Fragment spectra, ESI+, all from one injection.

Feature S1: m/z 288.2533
strong (>30%): 106.086 [C4H12NO2+] 88.076 [C4H10NO+]
medium (5-30%): 288.253 [C16H34NO3+ precursor] 227.200 [C14H27O2+]
weak (<5%): 270.242 [C16H32NO2+] 70.065 [C4H8N+]
-> Level 2: Lauryl diethanolamide | C16H33NO3 | [M+H]+ | C(CC)CCCCCCCCC(=O)N(CCO)CCO Chain, branch and double-bond positions are not determined. (Lipids and lipid-like molecules / Fatty Acyls). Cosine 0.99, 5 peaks.

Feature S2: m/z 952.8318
strong (>30%): 655.562 653.547 629.549 [C41H73O4+] 627.529 603.532 [C39H71O4+]
medium (5-30%): 916.679 601.744 601.514 369.941 369.884 248.234 95.086 [C7H11+] 87.090 81.070 [C6H9+]
-> [M+NH4]+ of TG 58:6, C61H106O6 (rule-based lipid annotation).

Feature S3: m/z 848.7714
strong (>30%): 577.521 [C37H69O4+] 575.501 [C37H67O4+] 551.505 [C35H67O4+] 549.488 [C35H65O4+]
medium (5-30%): 547.470 [C35H63O4+] 473.402 313.273 [C19H37O3+] 243.209 114.089 109.101 [C8H13+] 96.859 95.086 [C7H11+] 85.102 [C6H13+] 81.070 [C6H9+]
-> triacylglycerol; TG 50:2; C53H98O6; [M+NH4]+.

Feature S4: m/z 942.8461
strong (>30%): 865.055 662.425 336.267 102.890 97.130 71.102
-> Not annotated.

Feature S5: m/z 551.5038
strong (>30%): 551.502 [C35H67O4+ precursor]
medium (5-30%): 113.022 109.101 [C8H13+] 95.086 [C7H11+] 81.070 [C6H9+] 71.086 [C5H11+] 60.928 57.070 [C4H9+]
-> Ion formula C35H67O4+; adduct and structure open.

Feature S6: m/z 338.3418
strong (>30%): 338.342 [C22H44NO+ precursor] 321.316 [C22H41O+] 303.306 [C22H39+] 97.101 [C7H13+]
medium (5-30%): 149.133 [C11H17+] 135.117 [C10H15+] 111.117 [C8H15+] 109.101 [C8H13+] 100.076 [C5H10NO+] 95.086 [C7H11+] 83.086 [C6H11+] 81.070 [C6H9+] 69.070 [C5H9+] 57.070 [C4H9+]
-> Ion C22H44NO+, likely [M+H]+ of C22H43NO; structure open. Class: Fatty Acyls.

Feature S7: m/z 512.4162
strong (>30%): 327.202 [C14H31O8+] 177.113 [C8H17O4+] 133.086 [C6H13O3+] 89.060 [C4H9O2+]
medium (5-30%): 413.796 368.432 283.177 256.264 [C16H34NO+] 190.876 154.200
weak (<5%): 252.838 61.917
-> Ion C26H58NO8+, likely [M+NH4]+ of C26H54O8; structure open. Class: Organooxygen compounds.
Chance of each structure for C26H54O8 [M+NH4]+: 0.30 Dodecylheptaglycol, CCCCCCCCCCCCOCCOCCOCCOCCOCCOCCOCCO | 0.05 CCCCCCCCCCC(C)OCCOCCOCCOCCOCCOCCOCCO (in silico) | 0.65 not listed

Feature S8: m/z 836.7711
strong (>30%): 577.520 [C37H69O4+] 565.521 [C36H69O4+] 563.503 [C36H67O4+] 551.504 [C35H67O4+] 537.485
medium (5-30%): 549.486 [C35H65O4+] 533.145 355.193 313.273 [C19H37O3+] 271.990 214.092 122.155 109.102 [C8H13+] 97.101 [C7H13+]
-> Lipid: TG 49:1 (C52H98O6, [M+NH4]+).

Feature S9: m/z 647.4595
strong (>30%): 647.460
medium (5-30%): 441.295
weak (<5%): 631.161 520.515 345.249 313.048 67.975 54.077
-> No confident match or formula.

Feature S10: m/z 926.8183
strong (>30%): 627.538 603.536 [C39H71O4+] 339.290 [C21H39O3+]
medium (5-30%): 653.552 [C43H73O4+] 605.550 [C39H73O4+] 289.253 [C20H33O+] 271.243 [C20H31+] 205.196 [C15H25+] 121.101 [C9H13+] 109.101 [C8H13+] 105.070 [C8H9+] 95.086 [C7H11+] 81.070 [C6H9+] 71.086 [C5H11+]
-> triacylglycerol; TG 56:5; C59H104O6; [M+NH4]+. Only the total of carbons and double bonds is known.

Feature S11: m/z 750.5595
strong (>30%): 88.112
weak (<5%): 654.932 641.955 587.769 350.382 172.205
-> No annotation.

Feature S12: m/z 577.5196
strong (>30%): 577.518 [C37H69O4+ precursor]
medium (5-30%): 162.988 135.117 [C10H15+] 109.101 [C8H13+] 97.102 [C7H13+] 95.086 [C7H11+] 83.086 [C6H11+] 81.070 [C6H9+] 57.070 [C4H9+]
-> Ion formula C37H69O4+; adduct and structure open. Class: Glycerolipids.

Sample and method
Organism: Homo sapiens
MS platform: Thermo Q Exactive Orbitrap
Sample metadata: method: positive polarity, reversed-phase C18; extract: butanol-methanol (1:1); material: LNCaP AI cells; strain: LNCaP AI; chromatography: Reversed phase; Acquity CSH C18 (100 x 2.1mm, 1.7um)
Title: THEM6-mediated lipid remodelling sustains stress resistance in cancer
